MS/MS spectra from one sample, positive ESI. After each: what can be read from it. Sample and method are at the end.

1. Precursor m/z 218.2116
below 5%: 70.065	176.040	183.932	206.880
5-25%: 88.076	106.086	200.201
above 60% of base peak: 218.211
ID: Composition C12H28NO2+; not identified further. Estimated probability 1.00. Eluted at 3.4 min.
Peaks:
- 200.201 = C12H26NO+ loss of H2O
- 218.211 = C12H28NO2+ (precursor)

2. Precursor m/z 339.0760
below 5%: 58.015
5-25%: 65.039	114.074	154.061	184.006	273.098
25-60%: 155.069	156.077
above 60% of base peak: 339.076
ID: C13H15N4O5S+; most likely C13H14N4O5S as [M+H]+. No structure assigned. Likely class: Benzene and substituted derivatives. Estimated probability 0.99. Eluted at 3.6 min.
Chance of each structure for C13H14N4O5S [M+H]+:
- COc1cc(NS(=O)(=O)c2ccc(NC=O)cc2)nc(OC)n1: 0.48
- COc1cc(OC)nc(NS(=O)(=O)c2ccc(NC=O)cc2)n1 (in silico): 0.07
- not listed: 0.45
Peaks:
- 65.039 = C5H5+
- 154.061 = C6H8N3O2+
- 155.069 = C6H9N3O2+•
- 156.077 = C6H10N3O2+
- 184.006 = C7H6NO3S+
- 273.098 = C13H13N4O3+ loss of H2O2S
- 339.076 = C13H15N4O5S+ (precursor)

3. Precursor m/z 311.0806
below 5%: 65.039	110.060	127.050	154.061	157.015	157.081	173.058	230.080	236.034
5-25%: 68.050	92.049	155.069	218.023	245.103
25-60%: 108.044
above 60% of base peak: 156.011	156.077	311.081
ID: Level 2: Sulfadimethoxine | C12H14N4O4S | [M+H]+ | COc1cc(NS(=O)(=O)c2ccc(N)cc2)nc(OC)n1 The spectrum does not separate it from Sulfadoxine (COc1ncnc(NS(=O)(=O)c2ccc(N)cc2)c1OC). Class: Benzenoids / Benzene and substituted derivatives. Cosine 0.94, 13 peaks. Eluted at 3.6 min.
Peaks:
- 65.039 = C5H5+
- 92.049 = C6H6N+
- 108.044 = C6H6NO+
- 110.060 = C6H8NO+
- 127.050 = C5H7N2O2+
- 154.061 = C6H8N3O2+
- 156.011 = C6H6NO2S+
- 156.077 = C6H10N3O2+
- 218.023 = C6H8N3O4S+ loss of C6H7N
- 245.103 = C12H13N4O2+ loss of H2O2S
- 311.081 = C12H15N4O4S+ (precursor)

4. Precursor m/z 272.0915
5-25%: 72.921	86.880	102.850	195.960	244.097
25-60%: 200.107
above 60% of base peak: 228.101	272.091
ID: Composition C15H14NO4+; not identified further. Estimated probability 0.97. Eluted at 4.2 min.
Peaks:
- 200.107 = C13H14NO+ loss of C2O3
- 228.101 = C14H14NO2+ loss of CO2
- 244.097 = C14H14NO3+ loss of CO
- 272.091 = C15H14NO4+ (precursor)

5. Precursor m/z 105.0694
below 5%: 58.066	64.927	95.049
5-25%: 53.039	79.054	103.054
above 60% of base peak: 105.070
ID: Composition C8H9+; not identified further. Estimated probability 1.00. Eluted at 4.4 min.
Peaks:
- 53.039 = C4H5+ loss of C4H4
- 79.054 = C6H7+ loss of C2H2
- 105.070 = C8H9+ (precursor)

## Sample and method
Source: Rattus
Instrument: Q Exactive
Preparation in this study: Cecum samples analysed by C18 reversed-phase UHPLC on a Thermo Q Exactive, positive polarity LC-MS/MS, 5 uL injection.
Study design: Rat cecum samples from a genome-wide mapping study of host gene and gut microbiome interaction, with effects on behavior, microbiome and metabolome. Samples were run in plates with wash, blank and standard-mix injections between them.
Run type: standard
Method: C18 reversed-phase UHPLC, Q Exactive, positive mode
Material: standard mix
Project: SEED - Rat Cecum
